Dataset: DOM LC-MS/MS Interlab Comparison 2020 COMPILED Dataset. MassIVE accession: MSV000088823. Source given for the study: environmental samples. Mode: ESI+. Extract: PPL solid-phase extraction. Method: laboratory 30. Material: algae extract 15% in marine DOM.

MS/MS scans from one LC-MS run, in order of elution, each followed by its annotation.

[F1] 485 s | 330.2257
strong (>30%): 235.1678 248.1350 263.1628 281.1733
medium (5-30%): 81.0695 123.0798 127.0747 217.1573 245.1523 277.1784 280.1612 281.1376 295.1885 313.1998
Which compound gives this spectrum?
Peaks explained: 281.1733 C16H25O4+, 263.1628 C16H23O3+, 245.1523 C16H21O2+, 235.1678 C15H23O2+. Ion C17H32NO5+, likely [M+NH4]+ of C17H28O5; structure open.

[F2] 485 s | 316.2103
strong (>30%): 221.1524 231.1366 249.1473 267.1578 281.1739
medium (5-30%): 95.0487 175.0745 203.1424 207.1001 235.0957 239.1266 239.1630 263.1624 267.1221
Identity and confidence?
Ion C16H30NO5+, likely [M+NH4]+ of C16H26O5; structure open.

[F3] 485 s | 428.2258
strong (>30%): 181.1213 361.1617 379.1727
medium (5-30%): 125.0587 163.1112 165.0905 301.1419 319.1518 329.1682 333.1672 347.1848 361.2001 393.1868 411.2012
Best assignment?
Peaks explained: 361.1617 C20H25O6+, 181.1213 C11H17O2+. Ion C21H34NO8+, likely [M+NH4]+ of C21H30O8; structure open.

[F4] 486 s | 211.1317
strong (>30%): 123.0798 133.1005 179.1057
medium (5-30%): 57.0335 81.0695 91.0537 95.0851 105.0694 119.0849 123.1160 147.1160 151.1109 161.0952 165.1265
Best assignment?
Ion C12H19O3+, likely [M+H]+ of C12H18O3; structure open.

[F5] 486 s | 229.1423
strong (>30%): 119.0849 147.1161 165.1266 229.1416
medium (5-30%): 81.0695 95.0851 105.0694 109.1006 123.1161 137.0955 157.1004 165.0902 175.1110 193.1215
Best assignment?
Fragment formulas: 175.1110 C12H15O+, 165.1266 C11H17O+, 147.1161 C11H15+, 123.1161 C9H15+, 119.0849 C9H11+, 81.0695 C6H9+. Tentative: FA 12:2;O2 (C12H20O4, [M+H]+). Compound class: fatty acid.

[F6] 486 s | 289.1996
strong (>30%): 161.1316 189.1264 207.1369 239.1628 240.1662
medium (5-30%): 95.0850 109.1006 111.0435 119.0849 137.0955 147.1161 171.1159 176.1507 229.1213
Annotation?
Main product ions: 207.1369 C13H19O2+, 189.1264 C13H17O+. Ion C15H29O5+, likely [M+H]+ of C15H28O5; structure open.

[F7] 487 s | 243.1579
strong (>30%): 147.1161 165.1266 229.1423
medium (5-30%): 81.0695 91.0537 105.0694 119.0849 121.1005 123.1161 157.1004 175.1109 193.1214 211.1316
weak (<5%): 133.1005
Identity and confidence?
Ion formula C13H23O4+; adduct and structure open.

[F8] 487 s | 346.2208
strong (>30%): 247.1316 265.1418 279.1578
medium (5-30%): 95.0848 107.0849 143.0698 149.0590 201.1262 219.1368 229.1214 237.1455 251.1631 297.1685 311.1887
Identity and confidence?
Ion C17H32NO6+, likely [M+NH4]+ of C17H28O6; structure open.

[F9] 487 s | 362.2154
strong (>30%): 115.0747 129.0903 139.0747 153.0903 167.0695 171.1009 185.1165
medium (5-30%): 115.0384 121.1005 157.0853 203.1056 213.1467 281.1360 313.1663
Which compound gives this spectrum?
Ion C17H32NO7+, likely [M+NH4]+ of C17H28O7; structure open.

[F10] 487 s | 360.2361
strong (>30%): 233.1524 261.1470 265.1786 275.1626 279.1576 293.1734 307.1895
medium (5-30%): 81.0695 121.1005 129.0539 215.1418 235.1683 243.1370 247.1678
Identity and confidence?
Ion C18H34NO6+, likely [M+NH4]+ of C18H30O6; structure open.

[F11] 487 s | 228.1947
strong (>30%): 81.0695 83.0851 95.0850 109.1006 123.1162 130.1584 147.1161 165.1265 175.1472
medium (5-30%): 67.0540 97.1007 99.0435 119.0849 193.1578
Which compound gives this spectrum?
Ion formula C13H26NO2+; adduct and structure open.

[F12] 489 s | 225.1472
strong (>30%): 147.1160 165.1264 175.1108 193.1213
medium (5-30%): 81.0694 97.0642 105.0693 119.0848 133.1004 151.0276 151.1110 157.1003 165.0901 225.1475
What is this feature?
Ion formula C13H21O3+; adduct and structure open.

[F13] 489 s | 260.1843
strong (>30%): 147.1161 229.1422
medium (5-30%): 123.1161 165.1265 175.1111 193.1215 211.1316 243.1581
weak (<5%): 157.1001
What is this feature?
Ion formula C13H26NO4+; adduct and structure open.

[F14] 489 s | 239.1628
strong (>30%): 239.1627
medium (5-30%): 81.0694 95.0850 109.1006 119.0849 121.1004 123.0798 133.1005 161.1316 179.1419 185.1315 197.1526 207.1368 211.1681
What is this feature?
Ion formula C14H23O3+; adduct and structure open.

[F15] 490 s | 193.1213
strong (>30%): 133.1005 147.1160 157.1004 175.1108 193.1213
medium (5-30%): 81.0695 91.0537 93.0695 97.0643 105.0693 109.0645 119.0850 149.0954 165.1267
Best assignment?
Ion formula C12H17O2+; adduct and structure open.

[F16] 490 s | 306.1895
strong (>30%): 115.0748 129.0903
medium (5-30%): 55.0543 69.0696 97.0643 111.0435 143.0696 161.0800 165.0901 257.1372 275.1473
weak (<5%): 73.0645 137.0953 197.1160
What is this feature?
Fragment formulas: 257.1372 C13H21O5+, 143.0696 C7H11O3+, 129.0903 C7H13O2+, 115.0748 C6H11O2+, 111.0435 C6H7O2+, 69.0696 C5H9+. Ion formula C14H28NO6+; adduct and structure open.

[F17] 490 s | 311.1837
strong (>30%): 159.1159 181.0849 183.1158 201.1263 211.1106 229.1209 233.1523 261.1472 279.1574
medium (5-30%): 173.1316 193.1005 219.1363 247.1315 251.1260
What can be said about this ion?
Peaks explained: 201.1263 C14H17O+, 183.1158 C14H15+, 159.1159 C12H15+. Ion formula C17H27O5+; adduct and structure open.

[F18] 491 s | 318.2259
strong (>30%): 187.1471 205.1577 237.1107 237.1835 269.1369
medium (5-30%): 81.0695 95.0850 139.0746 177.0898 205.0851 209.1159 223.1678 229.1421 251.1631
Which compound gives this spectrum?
Ion C16H32NO5+, likely [M+NH4]+ of C16H28O5; structure open.

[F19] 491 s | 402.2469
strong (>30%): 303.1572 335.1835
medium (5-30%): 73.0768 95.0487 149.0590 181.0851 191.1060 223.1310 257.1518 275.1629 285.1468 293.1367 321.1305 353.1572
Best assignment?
Ion C20H36NO7+, likely [M+NH4]+ of C20H32O7; structure open.

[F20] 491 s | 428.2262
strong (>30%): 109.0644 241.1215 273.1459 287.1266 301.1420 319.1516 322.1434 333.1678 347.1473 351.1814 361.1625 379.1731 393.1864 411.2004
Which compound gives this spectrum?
Ion C21H34NO8+, likely [M+NH4]+ of C21H30O8; structure open.
